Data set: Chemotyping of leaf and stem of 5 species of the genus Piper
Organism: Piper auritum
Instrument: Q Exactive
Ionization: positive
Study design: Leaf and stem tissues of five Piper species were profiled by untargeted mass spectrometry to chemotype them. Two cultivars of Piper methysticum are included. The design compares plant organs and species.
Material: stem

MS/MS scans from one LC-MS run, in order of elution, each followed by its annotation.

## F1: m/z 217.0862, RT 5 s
95.0497:4 C6H7O+, 111.1171:2, 115.0541:1, 135.0442:100 C8H7O2+, 145.0652:6 C10H9O+, 153.0384:1, 159.0440:4 C10H7O2+, 159.0805:4, 169.0648:1, 173.0597:11 C11H9O2+, 174.0679:1, 175.0756:16 C11H11O2+, 181.0648:3, 187.0753:9 C12H11O2+, 193.9470:3, 199.0759:5 C13H11O2+, 217.0855:41 precursor
Which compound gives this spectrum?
Composition C13H13O3+; not identified further. Class: Benzodioxoles.

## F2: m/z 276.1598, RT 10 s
55.0186:5 C3H3O+, 115.0546:64 C9H7+, 129.0704:8 C10H9+, 153.0701:12, 155.0855:12 C12H11+, 159.0441:13 C10H7O2+, 160.0477:19, 171.0803:11 C12H11O+, 181.0648:11 C13H9O+, 185.0963:43 C13H13O+, 187.1119:5 C13H15O+, 189.0910:6 C12H13O2+, 199.0756:14 C13H11O2+, 211.9307:5, 213.0911:19 C14H13O2+, 226.8935:4, 231.1018:100 C14H15O3+, 252.8735:7
Annotation?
Composition C16H22NO3+; not identified further.

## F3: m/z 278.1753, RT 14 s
91.0547:4, 117.0702:18 C9H9+, 129.0702:2, 135.0444:4 C8H7O2+, 136.0478:5, 155.0856:4, 159.0810:2, 161.0598:3, 162.0632:5, 183.0808:4, 183.9116:1, 187.1120:33 C13H15O+, 201.0921:2, 213.9226:10, 215.1069:7 C14H15O2+, 231.9326:3, 233.1173:100 C14H17O3+, 236.9393:2
Annotation?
Composition C16H24NO3+; not identified further.

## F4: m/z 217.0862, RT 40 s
69.0707:2, 84.9603:5, 95.0496:5 C6H7O+, 111.1172:2, 128.0195:3, 135.0442:100 C8H7O2+, 145.0649:5 C10H9O+, 147.9894:1, 159.0441:4, 159.0808:3, 173.0600:11 C11H9O2+, 174.0681:1, 175.0754:17 C11H11O2+, 181.0648:2, 187.0755:9 C12H11O2+, 193.9860:15, 199.0753:4 C13H11O2+, 217.0856:41 precursor
Annotation?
Composition C13H13O3+; not identified further. Class: Benzodioxoles.

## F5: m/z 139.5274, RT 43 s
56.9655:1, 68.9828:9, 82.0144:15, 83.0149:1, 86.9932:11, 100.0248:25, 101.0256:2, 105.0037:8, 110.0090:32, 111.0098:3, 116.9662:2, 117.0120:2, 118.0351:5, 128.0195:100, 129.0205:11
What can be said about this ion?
Not annotated.

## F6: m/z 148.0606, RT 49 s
56.0502:2 C3H6N+, 60.0452:1, 74.0243:2, 84.0450:100 C4H6NO+, 85.0290:2 C4H5O2+, 85.0482:13, 88.0398:2, 102.0554:42 C4H8NO2+, 106.0502:2, 130.0500:42 C5H8NO3+, 131.0536:23, 148.0605:13 precursor
Identity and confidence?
[M+H]+ of glutamic acid (C5H9NO4); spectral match. NC(CCC(=O)O)C(=O)O. Compound class: Carboxylic acids and derivatives.

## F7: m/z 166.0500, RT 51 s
102.0555:1, 110.0604:5 C6H8NO+, 120.0443:1, 120.0811:4, 121.0287:1, 121.0653:1, 123.0446:1, 137.0598:3, 138.0551:21 C7H8NO2+, 149.0597:3, 166.0500:100 precursor
Which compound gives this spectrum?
Composition C8H8NO3+; not identified further.

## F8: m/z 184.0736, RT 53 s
60.0816:6 C3H10N+ protonated trimethylamine, 71.0736:1, 72.0816:1, 86.0970:27 C5H12N+, 98.9847:1 H4O4P+, 101.9504:1, 104.1077:1 C5H14NO+ choline, 113.1078:1, 119.9608:1, 119.9878:2, 123.0445:1, 125.0001:15 C2H6O4P+, 135.0442:1, 137.9984:2, 152.0707:5, 166.0500:4, 166.0865:1, 184.0735:100 precursor
Annotation?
C5H15NO4P, seen as [M]+. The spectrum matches Phosphocholine, [N+](C)(C)(C)CCOP(=O)(O)O (MSI level 2). Class: Organonitrogen compounds.

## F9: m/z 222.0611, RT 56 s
74.0973:3, 97.0290:15 C5H5O2+, 113.0237:63 C5H5O3+, 123.0077:6, 125.0235:7 C6H5O3+, 126.0552:9, 138.0551:24, 141.0183:15 C6H5O4+, 143.0340:86 C6H7O4+, 144.0660:9, 157.9741:8, 162.9914:3, 168.0654:9, 169.0133:100 C7H5O5+, 186.0764:9, 187.0238:43 C7H7O6+, 204.0868:36, 222.0609:71 precursor
Best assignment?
C7H12NO7+; most likely C7H8O7 as [M+NH4]+. No structure assigned.

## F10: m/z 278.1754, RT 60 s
74.0971:7 C4H12N+, 91.0547:3, 117.0702:19 C9H9+, 133.9660:3, 135.0441:5 C8H7O2+, 136.0477:7, 151.9769:5, 155.0855:3, 159.9454:5, 161.0598:7 C10H9O2+, 162.0631:11, 177.9560:87, 183.0812:3, 187.1118:30 C13H15O+, 205.9506:28, 215.1066:6 C14H15O2+, 223.9617:6, 233.1173:100 C14H17O3+
What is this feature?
Composition C16H24NO3+; not identified further.

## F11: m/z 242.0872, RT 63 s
57.0342:4, 73.0290:2, 85.0289:2, 87.0446:3, 89.0238:5 C3H5O3+, 101.0238:5 C4H5O3+, 115.0393:19 C5H7O3+, 129.0184:17 C5H5O4+, 133.0496:5 C5H9O4+, 143.0340:25 C6H7O4+, 157.0132:15 C6H5O5+, 161.0445:34 C6H9O5+, 171.0288:9 C7H7O5+, 175.0238:1, 189.0394:100 C7H9O6+, 207.0500:12 C7H11O7+, 224.0764:3, 225.0609:1
Which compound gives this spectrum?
C7H16NO8+; most likely C7H12O8 as [M+NH4]+. No structure assigned.
Candidates for C7H12O8 [M+NH4]+, with the chance of each: 2,3,5-trihydroxy-4-methoxyhexanedioic acid, COC(C(O)C(=O)O)C(O)C(O)C(=O)O (7%); 3,4,5,6-tetrahydroxy-4-methoxyoxane-2-carboxylic acid, COC1(O)C(O)C(O)OC(C(=O)O)C1O (4%); 3,4,5,6-tetrahydroxy-3-methoxyoxane-2-carboxylic acid, COC1(O)C(C(=O)O)OC(O)C(O)C1O (4%); 2,3,4-trihydroxy-5-methoxyhexanedioic acid, COC(C(=O)O)C(O)C(O)C(O)C(=O)O (in silico) (3%); not listed (82%)

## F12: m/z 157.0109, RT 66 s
55.0186:2, 56.9655:2, 68.9978:21 C3HO2+, 97.9918:1, 101.9973:1, 111.0081:73 C5H3O3+, 113.0600:1, 113.1077:2, 120.0077:3, 129.0185:7 C5H5O4+, 134.0048:1, 139.0027:100, 157.0132:12 precursor
Annotation?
Composition C6H5O5+; not identified further.

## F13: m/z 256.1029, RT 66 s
85.0289:6 C4H5O2+, 89.0238:5 C3H5O3+, 97.0765:7, 101.0238:9 C4H5O3+, 114.0552:32, 115.0393:21 C5H7O3+, 124.0395:33, 129.0184:17 C5H5O4+, 133.0497:8 C5H9O4+, 143.0339:24 C6H7O4+, 155.0815:91, 157.0132:17 C6H5O5+, 161.0445:28 C6H9O5+, 171.0287:14 C7H7O5+, 189.0394:100 C7H9O6+, 203.0550:46 C8H11O6+, 207.0498:7 C7H11O7+, 221.0656:11 C8H13O7+
Annotation?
Composition C8H18NO8+; not identified further.

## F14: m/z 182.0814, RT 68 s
91.0547:3 C7H7+, 119.0494:14 C8H7O+, 123.0443:26 C7H7O2+, 136.0757:100 C8H10NO+, 147.0440:17 C9H7O2+, 158.9769:1, 165.0546:63 C9H9O3+, 182.0812:8 precursor
What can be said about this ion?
Neutral formula C9H11NO3 ([M+H]+); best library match Tyrosine, SMILES NC(Cc1ccc(O)cc1)C(=O)O. Belongs to Organic acids and derivatives > Carboxylic acids and derivatives.

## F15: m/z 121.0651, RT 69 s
61.0404:2, 77.0392:1, 84.9603:1, 89.0026:1, 91.0548:17 C7H7+, 93.0704:33 C7H9+, 95.0497:8 C6H7O+, 98.0078:1, 103.0546:21 C8H7+, 105.0452:2, 121.0650:100 precursor
Best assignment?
Composition C8H9O+; not identified further.

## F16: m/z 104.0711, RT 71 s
58.0659:13, 60.0815:27 C3H10N+, 60.9584:2, 68.0502:2 C4H6N+, 69.0342:19 C4H5O+, 81.0149:2, 86.0606:26 C4H8NO+, 87.0446:100 C4H7O2+, 104.0711:10 precursor
What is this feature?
C4H9NO2, seen as [M+H]+. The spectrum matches gamma-Aminobutyric acid, NCCCC(=O)O (MSI level 2). Belongs to Carboxylic acids and derivatives.

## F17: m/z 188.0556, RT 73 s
56.0503:4 C3H6N+, 56.9656:6, 84.0449:3, 84.9604:3, 87.0082:3, 97.9918:7, 102.0554:14 C4H8NO2+, 113.9639:2, 114.0553:8 C5H8NO2+, 115.9825:1, 116.0024:3, 128.0709:1, 129.0185:1, 142.0500:100 C6H8NO3+, 152.0345:3, 170.0449:57 C7H8NO4+, 170.0810:5, 188.0562:2 precursor
What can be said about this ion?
Composition C7H10NO5+; not identified further. Class: Carboxylic acids and derivatives.
Candidates for C7H9NO5 [M+H]+, with the chance of each: Macpca, O=C(O)CC(=O)NC1(C(=O)O)CC1 (22%); not listed (78%)

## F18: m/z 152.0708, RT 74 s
59.0499:1, 79.0550:1 C6H7+, 106.0656:8 C7H8N+, 107.0496:32 C7H7O+, 109.0287:3 C6H5O2+, 124.0762:4, 129.0204:1, 134.0603:10 C8H8NO+, 135.0442:51 C8H7O2+, 152.0707:100 precursor
Annotation?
[M+H-H2O]+ of Norepinephrine (C8H11NO3); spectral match. NCC(O)c1ccc(O)c(O)c1. Compound class: Phenols.

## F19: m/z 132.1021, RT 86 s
57.0343:3, 72.0814:100 C4H10N+, 72.9378:18, 79.0185:7, 86.0607:6 C4H8NO+, 86.0970:43 C5H12N+, 88.0048:17, 88.0238:3, 88.0762:4, 89.0025:50, 90.9482:8, 97.0100:9, 98.0077:30, 100.0145:7, 113.9640:20, 115.9646:4, 117.9598:8, 132.1020:7 precursor
Best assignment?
C6H14NO2+; most likely C6H13NO2 as [M+H]+. No structure assigned.

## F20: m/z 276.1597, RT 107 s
55.0186:7 C3H3O+, 113.9640:26, 115.0545:65 C9H7+, 129.0705:9 C10H9+, 131.9744:8, 153.0696:10, 155.0853:12 C12H11+, 159.0443:14 C10H7O2+, 160.0475:25, 171.0807:7 C12H11O+, 173.1290:7, 181.0648:9 C13H9O+, 185.0962:43 C13H13O+, 189.0910:7 C12H13O2+, 199.0752:12 C13H11O2+, 211.9310:21, 213.0906:18 C14H13O2+, 231.1015:100 C14H15O3+
Best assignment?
Composition C16H22NO3+; not identified further.

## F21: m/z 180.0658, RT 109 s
56.9656:6, 85.0289:1, 97.9918:7, 113.9641:1, 116.0023:3, 120.0449:2, 122.0604:7 C7H8NO+, 124.0758:1, 127.0393:1, 137.0471:1, 138.9859:1, 148.0398:2, 149.0474:5, 150.0551:86 C8H8NO2+, 152.0707:18 C8H10NO2+, 165.0424:2, 180.0657:100 precursor
Annotation?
Composition C9H10NO3+; not identified further.

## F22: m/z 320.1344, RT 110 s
69.0341:2, 85.0290:15 C4H5O2+, 88.0762:1, 91.0397:2, 97.0290:4, 109.0288:24 C6H5O2+, 127.0392:5 C6H7O3+, 141.0547:100 C7H9O3+, 145.0497:11 C6H9O4+, 159.0443:3, 177.0545:1, 180.0868:5 C6H14NO5+, 207.0655:2, 267.0870:1
Best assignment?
Composition C13H22NO8+; not identified further. Class: Organooxygen compounds.

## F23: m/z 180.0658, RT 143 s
56.9656:4, 94.0656:1, 97.9919:4, 116.0023:2, 120.0449:2, 122.0603:8 C7H8NO+, 124.0757:1, 137.0472:1, 148.0389:1, 149.0473:5, 150.0551:89 C8H8NO2+, 152.0707:17 C8H10NO2+, 165.0425:1, 180.0656:100 precursor
Which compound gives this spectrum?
Composition C9H10NO3+; not identified further.

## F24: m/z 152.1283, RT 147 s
57.0342:2, 59.0499:100 C3H7O+, 73.0654:5 C4H9O+, 84.9602:1, 88.0047:9, 89.0602:2, 97.0099:5, 100.0149:3, 111.0207:2, 115.9646:2, 117.0913:12 C6H13O2+, 129.0203:4, 134.0602:2, 135.1016:6 C6H15O3+
Identity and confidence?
C6H18NO3+; most likely C6H14O3 as [M+NH4]+. No structure assigned. Class: Organooxygen compounds.

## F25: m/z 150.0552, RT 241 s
99.0037:1, 104.0493:2 C7H6N+, 104.0710:2, 105.9633:1, 113.9643:1, 122.0195:7, 122.0605:3 C7H8NO+, 122.0816:1, 132.0042:2, 132.0446:50 C8H6NO+, 132.0653:5, 150.0551:100 precursor
What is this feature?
Composition C8H8NO2+; not identified further.
Candidates for C8H7NO2 [M+H]+, with the chance of each: 3H-indole-2,3-diol, OC1=Nc2ccccc2C1O (30%); 2-oxo-N-phenylacetamide, O=CC(=O)Nc1ccccc1 (4%); not listed (66%)

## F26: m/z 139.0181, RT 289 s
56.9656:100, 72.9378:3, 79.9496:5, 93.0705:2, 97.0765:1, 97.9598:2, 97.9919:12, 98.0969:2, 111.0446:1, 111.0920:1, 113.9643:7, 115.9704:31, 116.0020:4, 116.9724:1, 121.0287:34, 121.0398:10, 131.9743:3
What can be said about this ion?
No annotation.

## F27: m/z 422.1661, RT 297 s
57.0343:5 C3H5O+, 75.0448:6 C3H7O2+, 85.0289:3, 93.0341:2, 111.0444:3, 125.0600:11 C7H9O2+, 145.0495:2, 151.0391:10 C8H7O3+, 163.0752:3, 169.0497:95 C8H9O4+, 207.0655:2, 225.0761:6 C11H13O5+, 243.0865:100 C11H15O6+
Best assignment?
C17H28NO11+; most likely C17H24O11 as [M+NH4]+. No structure assigned.
Candidates for C17H24O11 [M+NH4]+, with the chance of each: COc1cc(C(=O)OCC(O)CO)ccc1OC1OC(CO)C(O)C(O)C1O (in silico) (15%); COc1cc(C(=O)O)ccc1OC(CO)COC1OC(CO)C(O)C(O)C1O (in silico) (5%); not listed (80%)

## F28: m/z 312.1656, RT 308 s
61.0292:7 C2H5O2+, 69.0343:5 C4H5O+, 69.0707:12 C5H9+, 73.0291:2, 85.0290:95 C4H5O2+, 87.0810:36 C5H11O+, 91.0394:10 C3H7O3+, 97.0290:24 C5H5O2+, 99.0446:6 C5H7O2+, 105.0916:5 C5H13O2+, 109.0285:7 C6H5O2+, 127.0391:40 C6H7O3+, 133.0862:10 C6H13O3+, 145.0497:100 C6H9O4+, 163.0601:24 C6H11O5+, 247.9036:3, 265.9146:2, 295.1390:9 C12H23O8+
What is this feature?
C12H26NO8+; most likely C12H22O8 as [M+NH4]+. No structure assigned.

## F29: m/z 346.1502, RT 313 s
85.0289:100 C4H5O2+, 85.1015:7 C6H13+, 97.0289:21 C5H5O2+, 107.0494:64 C7H7O+, 127.0389:37 C6H7O3+, 129.0545:8 C6H9O3+, 145.0495:80 C6H9O4+, 147.0650:7 C6H11O4+, 149.0599:41 C9H9O2+, 167.0698:36 C9H11O3+, 180.0868:57 C6H14NO5+, 184.0977:15 C9H14NO3+, 215.0702:26 C13H11O3+, 233.0813:33 C13H13O4+, 257.0802:8 C15H13O4+, 275.0909:9 C15H15O5+, 311.2570:7, 346.1508:46 precursor
Which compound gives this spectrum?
Composition C15H24NO8+; not identified further. Class: Organooxygen compounds.
